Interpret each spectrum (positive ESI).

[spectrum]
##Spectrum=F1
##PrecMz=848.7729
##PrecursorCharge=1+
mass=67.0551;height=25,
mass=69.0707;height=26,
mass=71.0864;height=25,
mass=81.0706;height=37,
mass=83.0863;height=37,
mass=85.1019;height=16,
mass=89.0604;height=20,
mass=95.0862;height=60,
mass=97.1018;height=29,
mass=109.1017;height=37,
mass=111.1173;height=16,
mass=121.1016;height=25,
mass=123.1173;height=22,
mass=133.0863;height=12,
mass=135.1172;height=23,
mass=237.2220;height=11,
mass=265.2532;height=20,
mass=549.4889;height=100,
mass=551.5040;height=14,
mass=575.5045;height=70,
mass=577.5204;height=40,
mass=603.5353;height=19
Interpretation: triacylglycerol; TG 50:2; C53H98O6; [M+NH4]+. Retention time: 33.3 min. Collision energy 27.5.
Assigned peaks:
- 67.0551 C5H7+
- 69.0707 C5H9+
- 71.0864 C5H11+
- 81.0706 C6H9+
- 83.0863 C6H11+
- 85.1019 C6H13+
- 95.0862 C7H11+
- 97.1018 C7H13+
- 109.1017 C8H13+
- 111.1173 C8H15+
- 237.2220 C16H29O+
- 265.2532 C18H33O+
- 549.4889 C35H65O4+
- 575.5045 C37H67O4+
- 577.5204 C37H69O4+

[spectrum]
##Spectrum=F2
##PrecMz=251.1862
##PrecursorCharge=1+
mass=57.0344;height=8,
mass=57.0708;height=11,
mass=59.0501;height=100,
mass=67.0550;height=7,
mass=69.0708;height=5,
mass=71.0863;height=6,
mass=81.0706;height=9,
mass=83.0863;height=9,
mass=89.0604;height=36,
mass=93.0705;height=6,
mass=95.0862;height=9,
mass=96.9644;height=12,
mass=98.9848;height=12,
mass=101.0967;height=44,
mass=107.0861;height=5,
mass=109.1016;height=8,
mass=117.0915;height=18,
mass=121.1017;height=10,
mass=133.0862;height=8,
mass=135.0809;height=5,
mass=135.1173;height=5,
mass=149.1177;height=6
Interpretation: Likely formula C12H26O5 ([M+H]+, ion C12H27O5+). Estimated probability 0.98. Retention time: 33.3 min. Collision energy 27.5.
Assigned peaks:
- 57.0344 C3H5O+
- 57.0708 C4H9+
- 59.0501 C3H7O+
- 67.0550 C5H7+
- 69.0708 C5H9+
- 71.0863 C5H11+
- 81.0706 C6H9+
- 83.0863 C6H11+
- 89.0604 C4H9O2+
- 93.0705 C7H9+
- 95.0862 C7H11+
- 101.0967 C6H13O+
- 107.0861 C8H11+
- 109.1016 C8H13+
- 117.0915 C6H13O2+
- 133.0862 C6H13O3+
- 135.0809 C9H11O+
- 149.1177 C7H17O3+

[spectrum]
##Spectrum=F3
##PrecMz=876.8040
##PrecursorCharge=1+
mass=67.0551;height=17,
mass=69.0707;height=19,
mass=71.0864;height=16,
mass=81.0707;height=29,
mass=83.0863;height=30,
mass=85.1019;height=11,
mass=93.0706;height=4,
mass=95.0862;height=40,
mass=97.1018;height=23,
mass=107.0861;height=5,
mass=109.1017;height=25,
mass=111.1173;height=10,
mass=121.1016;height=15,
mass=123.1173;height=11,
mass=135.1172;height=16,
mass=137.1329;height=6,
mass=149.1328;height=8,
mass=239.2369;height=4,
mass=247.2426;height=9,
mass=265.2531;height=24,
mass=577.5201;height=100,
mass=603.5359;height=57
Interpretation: triacylglycerol; TG 52:2; C55H102O6; [M+NH4]+. Retention time: 33.3 min. Collision energy 27.5.
Assigned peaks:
- 67.0551 C5H7+
- 69.0707 C5H9+
- 71.0864 C5H11+
- 81.0707 C6H9+
- 83.0863 C6H11+
- 85.1019 C6H13+
- 93.0706 C7H9+
- 95.0862 C7H11+
- 97.1018 C7H13+
- 107.0861 C8H11+
- 109.1017 C8H13+
- 111.1173 C8H15+
- 137.1329 C10H17+
- 149.1328 C11H17+
- 247.2426 C18H31+
- 265.2531 C18H33O+
- 577.5201 C37H69O4+
- 603.5359 C39H71O4+

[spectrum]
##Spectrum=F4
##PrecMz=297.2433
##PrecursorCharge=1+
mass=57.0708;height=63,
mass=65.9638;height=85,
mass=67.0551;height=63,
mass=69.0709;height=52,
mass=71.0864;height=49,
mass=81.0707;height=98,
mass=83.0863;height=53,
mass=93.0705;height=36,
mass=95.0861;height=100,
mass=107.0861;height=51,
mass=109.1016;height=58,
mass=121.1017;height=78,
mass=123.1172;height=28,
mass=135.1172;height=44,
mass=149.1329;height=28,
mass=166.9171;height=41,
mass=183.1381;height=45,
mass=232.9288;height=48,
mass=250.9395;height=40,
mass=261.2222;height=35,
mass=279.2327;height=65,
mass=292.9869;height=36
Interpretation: Composition C18H33O3+; not identified further. Estimated probability 1.00. Retention time: 33.2 min. Collision energy 27.5.
Assigned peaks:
- 57.0708 C4H9+
- 67.0551 C5H7+
- 69.0709 C5H9+
- 71.0864 C5H11+
- 81.0707 C6H9+
- 83.0863 C6H11+
- 93.0705 C7H9+
- 95.0861 C7H11+
- 107.0861 C8H11+
- 109.1016 C8H13+
- 149.1329 C11H17+
- 183.1381 C11H19O2+
- 261.2222 C18H29O+
- 279.2327 C18H31O2+

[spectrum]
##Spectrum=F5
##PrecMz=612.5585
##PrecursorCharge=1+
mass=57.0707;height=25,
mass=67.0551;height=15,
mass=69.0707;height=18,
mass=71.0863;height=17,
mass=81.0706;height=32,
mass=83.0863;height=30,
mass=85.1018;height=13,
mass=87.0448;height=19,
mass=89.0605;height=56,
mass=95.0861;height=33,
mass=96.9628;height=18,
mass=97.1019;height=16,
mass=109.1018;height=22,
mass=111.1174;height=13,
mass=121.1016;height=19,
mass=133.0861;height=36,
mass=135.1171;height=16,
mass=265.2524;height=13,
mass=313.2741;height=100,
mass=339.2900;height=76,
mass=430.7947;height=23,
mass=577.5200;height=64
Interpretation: Level 3: DG 16:0_18:1 | C37H70O5 | [M+NH4]+. Retention time: 33.3 min. Collision energy 27.5.
Assigned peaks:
- 57.0707 C4H9+
- 67.0551 C5H7+
- 69.0707 C5H9+
- 71.0863 C5H11+
- 81.0706 C6H9+
- 83.0863 C6H11+
- 85.1018 C6H13+
- 87.0448 C4H7O2+
- 95.0861 C7H11+
- 97.1019 C7H13+
- 109.1018 C8H13+
- 111.1174 C8H15+
- 339.2900 C21H39O3+
- 577.5200 C37H69O4+

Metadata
Organism: Homo sapiens
Instrument: Thermo Q Exactive Orbitrap
Extract: hexane phase (neutral lipids)
Material: adipose tissue
Clinical group: healthy
Sample metadata: chromatography: Reversed phase; Thermo Accucore C18 (150 x 2.1mm,2.6um); sample source: Abdominal WAT; extraction phase: HEX
Project: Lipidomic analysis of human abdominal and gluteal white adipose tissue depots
